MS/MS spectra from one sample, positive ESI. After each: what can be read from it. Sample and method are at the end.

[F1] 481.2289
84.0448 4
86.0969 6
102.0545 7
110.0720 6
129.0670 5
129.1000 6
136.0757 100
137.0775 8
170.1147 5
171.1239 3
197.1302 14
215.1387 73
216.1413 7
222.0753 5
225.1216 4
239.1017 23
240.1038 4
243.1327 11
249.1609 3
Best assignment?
Composition C22H33N4O8+; not identified further. Likely class: Polypeptides. (p = 0.97). Retention 110 s.
Fragment ions: 243.1327 = C11H19N2O4+; 239.1017 = C11H15N2O4+; 222.0753 = C11H12NO4+; 215.1387 = C10H19N2O3+; 197.1302 = C15H17+; 136.0757 = C8H10NO+; 129.1000 = C6H13N2O+; 129.0670 = C10H9+; 102.0545 = C4H8NO2+; 86.0969 = C5H12N+

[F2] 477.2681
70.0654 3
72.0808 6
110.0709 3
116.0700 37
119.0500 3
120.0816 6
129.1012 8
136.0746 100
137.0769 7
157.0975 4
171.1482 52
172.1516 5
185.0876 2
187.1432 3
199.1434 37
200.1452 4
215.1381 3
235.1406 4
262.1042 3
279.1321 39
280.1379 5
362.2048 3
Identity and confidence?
Ion C24H37N4O6+, likely [M+H]+ of C24H36N4O6; structure open. (p = 0.99). Retention 199 s.
Ranked candidates for C24H36N4O6 [M+H]+: CC(C)C(N)C(=O)NC(C(=O)NC(Cc1ccc(O)cc1)C(=O)N1CCCC1C(=O)O)C(C)C (in silico), p=0.22; other, p=0.78
Fragment ions: 279.1321 = C14H19N2O4+ (C10H18N2O2 lost); 199.1434 = C10H19N2O2+; 171.1482 = C9H19N2O+; 157.0975 = C7H13N2O2+; 136.0746 = C8H10NO+; 129.1012 = C6H13N2O+; 120.0816 = C8H10N+; 116.0700 = C5H10NO2+; 72.0808 = C4H10N+

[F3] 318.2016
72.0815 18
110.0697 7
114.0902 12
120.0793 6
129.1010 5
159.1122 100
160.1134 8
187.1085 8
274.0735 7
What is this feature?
Ion C14H28N3O5+, likely [M+H]+ of C14H27N3O5; structure open. (p = 0.98). Retention 158 s.
Ranked candidates for C14H27N3O5 [M+H]+: Ser-Val-Leu, CC(C)CC(NC(=O)C(NC(=O)C(N)CO)C(C)C)C(=O)O, p=0.14; Ser-Val-Ile, CCC(C)C(NC(=O)C(NC(=O)C(N)CO)C(C)C)C(=O)O, p=0.07; other, p=0.79
Fragment ions: 159.1122 = C7H15N2O2+ (C7H13NO3 lost); 129.1010 = C6H13N2O+ (C8H15NO4 lost); 120.0793 = C8H10N+ (C6H18N2O5 lost); 114.0902 = C6H12NO+; 110.0697 = C5H8N3+; 72.0815 = C4H10N+

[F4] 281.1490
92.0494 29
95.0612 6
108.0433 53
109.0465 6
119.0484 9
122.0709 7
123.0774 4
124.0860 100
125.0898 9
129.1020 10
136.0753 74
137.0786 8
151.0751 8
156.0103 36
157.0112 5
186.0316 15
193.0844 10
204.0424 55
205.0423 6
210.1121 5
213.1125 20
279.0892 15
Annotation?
Ion C14H21N2O4+, likely [M+H]+ of C14H20N2O4; structure open. (p = 0.95). Retention 179 s.
Fragment ions: 210.1121 = C11H16NO3+ (C3H5NO lost); 193.0844 = C11H13O3+ (C3H8N2O lost); 151.0751 = C9H11O2+ (C5H10N2O2 lost); 136.0753 = C8H10NO+ (C6H11NO3 lost); 129.1020 = C6H13N2O+ (C8H8O3 lost); 123.0774 = C3H11N2O3+ (C11H10O lost); 119.0484 = C8H7O+ (C6H14N2O3 lost); 108.0433 = C6H6NO+ (C8H15NO3 lost); 95.0612 = C5H7N2+ (C9H14O4 lost); 92.0494 = C6H6N+ (C8H15NO4 lost)

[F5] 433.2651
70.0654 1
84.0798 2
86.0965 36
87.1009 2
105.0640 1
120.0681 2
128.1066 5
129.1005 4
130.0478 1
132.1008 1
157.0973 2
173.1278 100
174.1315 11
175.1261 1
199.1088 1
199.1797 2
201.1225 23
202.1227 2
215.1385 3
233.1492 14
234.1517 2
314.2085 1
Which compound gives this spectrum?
Ion C19H37N4O7+, likely [M+H]+ of C19H36N4O7; structure open. (p = 0.98). Retention 180 s.
Ranked candidates for C19H36N4O7 [M+H]+: CC(C)CC(NC(=O)C(NC(=O)C(N)C(C)O)C(C)C)C(=O)NC(C(=O)O)C(C)O (in silico), p=0.08; CCC(C)C(NC(=O)C(NC(=O)C(N)C(C)O)C(C)C)C(=O)NC(C(=O)O)C(C)O (in silico), p=0.03; other, p=0.89
Fragment ions: 201.1225 = C9H17N2O3+; 173.1278 = C8H17N2O2+; 129.1005 = C6H13N2O+; 128.1066 = C7H14NO+; 86.0965 = C5H12N+

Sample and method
Source given for the study: food metagenome
MS platform: maXis
Method: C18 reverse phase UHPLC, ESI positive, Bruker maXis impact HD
Material: Mackerel_raw
Extract: ethanol-water (19:1)
Setting: solid material, frozen
Data set: GFOP - Food - Beverage - Data set 1
Accession: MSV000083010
